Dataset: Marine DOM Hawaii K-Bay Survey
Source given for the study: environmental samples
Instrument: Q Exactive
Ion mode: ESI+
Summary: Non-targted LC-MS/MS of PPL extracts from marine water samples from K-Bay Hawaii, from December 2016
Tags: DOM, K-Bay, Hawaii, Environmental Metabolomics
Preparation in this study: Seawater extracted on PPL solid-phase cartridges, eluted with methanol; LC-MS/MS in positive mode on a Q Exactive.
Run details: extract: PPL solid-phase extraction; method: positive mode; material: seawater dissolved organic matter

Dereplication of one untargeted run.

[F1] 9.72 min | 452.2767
strong (>30%): 311.257 [C19H35O3+] 312.261
medium (5-30%): 95.085 [C7H11+] 121.101 [C9H13+] 81.070 [C6H9+] 83.086 [C6H11+] 107.086 [C8H11+] 135.117 [C10H15+] 97.101 [C7H13+] 109.102 [C8H13+]
Annotation: LPE 16:1, C21H42NO7P, [M+H]+; lysophosphatidylethanolamine by its class-specific fragments.

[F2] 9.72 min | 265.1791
strong (>30%): 265.180 [C16H25O3+ precursor]
medium (5-30%): 209.117 [C12H17O3+ (loss of C4H8)] 219.175 [C15H23O+ (loss of CH2O2)] 191.107 [C12H15O2+ (loss of C4H10O)] 87.044 [C4H7O2+]
weak (<5%): 135.044 [C8H7O2+] 109.101 [C8H13+] 163.111 [C11H15O+] 224.092 129.988 128.954 95.086 [C7H11+] 119.085 [C9H11+] 121.101 [C9H13+] 247.168 [C16H23O2+ (loss of H2O)] 107.086 [C8H11+] 210.121 220.178 238.132 105.034 [C7H5O+] 192.110 149.133 [C11H17+]
Annotation: C16H25O3+; most likely C16H24O3 as [M+H]+. No structure assigned. Confidence 0.93.
Possible structures for C16H24O3 [M+H]+ (probability): 2-(3,5-ditert-butyl-4-hydroxyphenyl)acetic acid, CC(C)(C)c1cc(CC(=O)O)cc(C(C)(C)C)c1O (0.10); not listed (0.90)

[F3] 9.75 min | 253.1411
strong (>30%): 253.141 [C12H22NaO4+ precursor]
medium (5-30%): 211.095 [C9H16NaO4+ (loss of C3H6)] 175.076 95.086 [C7H11+] 184.889 81.070 [C6H9+] 235.112
weak (<5%): 135.117 [C10H15+] 121.101 [C9H13+] 109.101 [C8H13+] 83.086 [C6H11+] 119.086 [C9H11+] 97.102 [C7H13+] 133.101 [C10H13+] 221.154 93.070 [C7H9+] 137.096 [C9H13O+] 212.098 201.162 236.116 235.169 141.091 [C8H13O2+]
Annotation: C12H22NaO4+; most likely C12H22O4 as [M+Na]+. No structure assigned. Confidence 0.96.
Possible structures for C12H22O4 [M+Na]+ (probability): Diisopropyl adipate, CC(C)OC(=O)CCCCC(=O)OC(C)C (0.11); not listed (0.89)
